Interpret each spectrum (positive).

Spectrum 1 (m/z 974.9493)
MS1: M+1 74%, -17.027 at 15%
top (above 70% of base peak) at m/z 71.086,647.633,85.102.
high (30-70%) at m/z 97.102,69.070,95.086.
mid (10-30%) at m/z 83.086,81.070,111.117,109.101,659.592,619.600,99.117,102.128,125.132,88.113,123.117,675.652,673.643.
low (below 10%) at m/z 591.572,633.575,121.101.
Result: Likely formula C63H120O5 ([M+NH4]+, ion C63H124NO5+). Class: Glycerolipids. Retention 16.5 min.
Peak formulas, by exact mass: 69.070 = C5H9+; 71.086 = C5H11+; 81.070 = C6H9+; 83.086 = C6H11+; 85.102 = C6H13+; 95.086 = C7H11+; 97.102 = C7H13+; 99.117 = C7H15+; 109.101 = C8H13+; 111.117 = C8H15+; 121.101 = C9H13+; 123.117 = C9H15+; 125.132 = C9H17+; 591.572 = C39H75O3+; 647.633 = C43H83O3+

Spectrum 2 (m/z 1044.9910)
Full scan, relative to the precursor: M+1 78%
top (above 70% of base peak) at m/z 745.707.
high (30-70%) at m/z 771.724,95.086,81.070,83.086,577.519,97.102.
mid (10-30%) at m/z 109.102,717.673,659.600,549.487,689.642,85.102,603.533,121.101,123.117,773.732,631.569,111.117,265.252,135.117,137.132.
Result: Best ion formula, uncertain: C67H130NO6+. Retention 16.7 min.
Peak formulas, by exact mass: 81.070 = C6H9+; 83.086 = C6H11+; 85.102 = C6H13+; 95.086 = C7H11+; 97.102 = C7H13+; 109.102 = C8H13+; 111.117 = C8H15+; 121.101 = C9H13+; 123.117 = C9H15+; 135.117 = C10H15+; 137.132 = C10H17+; 577.519 = C37H69O4+; 631.569 = C41H75O4+; 659.600 = C43H79O4+; 745.707 = C49H93O4+; 771.724 = C51H95O4+

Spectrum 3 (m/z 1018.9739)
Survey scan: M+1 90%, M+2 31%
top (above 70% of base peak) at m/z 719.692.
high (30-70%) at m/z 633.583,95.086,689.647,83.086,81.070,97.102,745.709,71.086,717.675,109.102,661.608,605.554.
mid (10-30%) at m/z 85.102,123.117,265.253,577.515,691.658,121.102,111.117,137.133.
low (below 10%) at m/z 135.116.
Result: [M+NH4]+ of TG 62:1, C65H124O6 (rule-based lipid annotation). Only the total of carbons and double bonds is known. Retention 16.8 min.
Peak formulas, by exact mass: 71.086 = C5H11+; 81.070 = C6H9+; 83.086 = C6H11+; 85.102 = C6H13+; 95.086 = C7H11+; 97.102 = C7H13+; 109.102 = C8H13+; 111.117 = C8H15+; 121.102 = C9H13+; 123.117 = C9H15+; 135.116 = C10H15+; 137.133 = C10H17+; 265.253 = C18H33O+; 605.554 = C39H73O4+; 633.583 = C41H77O4+; 689.647 = C45H85O4+; 717.675 = C47H89O4+; 719.692 = C47H91O4+; 745.709 = C49H93O4+

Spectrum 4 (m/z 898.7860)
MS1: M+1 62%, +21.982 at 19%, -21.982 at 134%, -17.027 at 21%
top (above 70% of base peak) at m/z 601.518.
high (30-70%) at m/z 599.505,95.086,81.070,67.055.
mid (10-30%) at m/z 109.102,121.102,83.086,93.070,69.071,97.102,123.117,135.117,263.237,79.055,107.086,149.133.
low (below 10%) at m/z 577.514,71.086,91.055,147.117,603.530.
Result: triacylglycerol; TG 54:5; C57H100O6; [M+NH4]+. Retention 16.8 min.
Peak formulas, by exact mass: 67.055 = C5H7+; 69.071 = C5H9+; 71.086 = C5H11+; 79.055 = C6H7+; 81.070 = C6H9+; 83.086 = C6H11+; 91.055 = C7H7+; 93.070 = C7H9+; 95.086 = C7H11+; 97.102 = C7H13+; 107.086 = C8H11+; 109.102 = C8H13+; 121.102 = C9H13+; 123.117 = C9H15+; 135.117 = C10H15+; 147.117 = C11H15+; 149.133 = C11H17+; 263.237 = C18H31O+; 599.505 = C39H67O4+; 601.518 = C39H69O4+

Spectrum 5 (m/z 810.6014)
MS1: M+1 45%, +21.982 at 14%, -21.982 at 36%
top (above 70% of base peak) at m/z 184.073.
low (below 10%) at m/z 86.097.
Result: phosphatidylcholine; PC 38:4; C46H84NO8P; [M+H]+. Retention 16.8 min.
Peak formulas, by exact mass: 86.097 = C5H12N+; 184.073 = C5H15NO4P+

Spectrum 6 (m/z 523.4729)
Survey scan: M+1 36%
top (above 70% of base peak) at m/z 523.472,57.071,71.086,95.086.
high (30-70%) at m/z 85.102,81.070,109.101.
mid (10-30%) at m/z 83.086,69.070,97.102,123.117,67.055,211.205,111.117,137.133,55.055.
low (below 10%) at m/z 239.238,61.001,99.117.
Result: Likely formula C33H64O5 ([M+H-H2O]+, ion C33H63O4+). Class: Glycerolipids. Retention 16.9 min.
Peak formulas, by exact mass: 55.055 = C4H7+; 57.071 = C4H9+; 67.055 = C5H7+; 69.070 = C5H9+; 71.086 = C5H11+; 81.070 = C6H9+; 83.086 = C6H11+; 85.102 = C6H13+; 95.086 = C7H11+; 97.102 = C7H13+; 99.117 = C7H15+; 109.101 = C8H13+; 111.117 = C8H15+; 123.117 = C9H15+; 137.133 = C10H17+; 239.238 = C16H31O+; 523.472 = precursor

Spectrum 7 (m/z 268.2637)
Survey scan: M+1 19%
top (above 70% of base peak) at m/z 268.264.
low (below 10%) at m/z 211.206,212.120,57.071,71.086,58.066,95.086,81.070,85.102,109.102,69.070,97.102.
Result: The ion is C17H34NO+. Retention 17.2 min.
Peak formulas, by exact mass: 57.071 = C4H9+; 58.066 = C3H8N+; 69.070 = C5H9+; 71.086 = C5H11+; 81.070 = C6H9+; 85.102 = C6H13+; 95.086 = C7H11+; 97.102 = C7H13+; 109.102 = C8H13+; 211.206 = C14H27O+ (C3H7N lost); 268.264 = precursor

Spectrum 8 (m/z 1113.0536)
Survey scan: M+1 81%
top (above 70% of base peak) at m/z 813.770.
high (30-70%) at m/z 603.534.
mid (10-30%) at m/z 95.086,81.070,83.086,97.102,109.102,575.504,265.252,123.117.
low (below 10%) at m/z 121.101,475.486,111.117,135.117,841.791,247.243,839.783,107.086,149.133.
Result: Likely formula C72H134O6 ([M+NH4]+, ion C72H138NO6+). Class: Glycerolipids. Retention 17.3 min.
Peak formulas, by exact mass: 81.070 = C6H9+; 83.086 = C6H11+; 95.086 = C7H11+; 97.102 = C7H13+; 107.086 = C8H11+; 109.102 = C8H13+; 111.117 = C8H15+; 121.101 = C9H13+; 123.117 = C9H15+; 135.117 = C10H15+; 149.133 = C11H17+; 247.243 = C18H31+; 813.770 = C54H101O4+

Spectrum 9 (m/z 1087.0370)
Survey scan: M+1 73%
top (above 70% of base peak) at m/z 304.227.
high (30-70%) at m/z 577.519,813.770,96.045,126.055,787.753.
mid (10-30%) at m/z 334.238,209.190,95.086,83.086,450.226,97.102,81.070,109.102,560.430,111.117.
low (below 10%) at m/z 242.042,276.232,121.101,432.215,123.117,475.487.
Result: The ion is C70H136NO6+. Retention 17.3 min.
Peak formulas, by exact mass: 81.070 = C6H9+; 83.086 = C6H11+; 95.086 = C7H11+; 97.102 = C7H13+; 109.102 = C8H13+; 111.117 = C8H15+; 121.101 = C9H13+; 123.117 = C9H15+; 209.190 = C14H25O+; 276.232 = C18H30NO+; 304.227 = C19H30NO2+; 334.238 = C20H32NO3+; 475.487 = C33H63O+; 813.770 = C54H101O4+

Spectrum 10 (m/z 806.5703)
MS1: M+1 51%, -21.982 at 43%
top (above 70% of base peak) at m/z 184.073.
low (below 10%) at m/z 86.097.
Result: Lipid: PC 38:6 (C46H80NO8P, [M+H]+). Retention 17.4 min.
Peak formulas, by exact mass: 86.097 = C5H12N+; 184.073 = C5H15NO4P+

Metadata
Species: Mus musculus
Acquired on: Thermo Q Exactive HF-X Orbitrap
Genotype: p53 K316P mutant
Method: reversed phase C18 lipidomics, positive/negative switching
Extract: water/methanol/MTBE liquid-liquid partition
Strain: C57BL/6J
Material: liver
Sample metadata: experimental factor(s): p53 K316P m/m
Project: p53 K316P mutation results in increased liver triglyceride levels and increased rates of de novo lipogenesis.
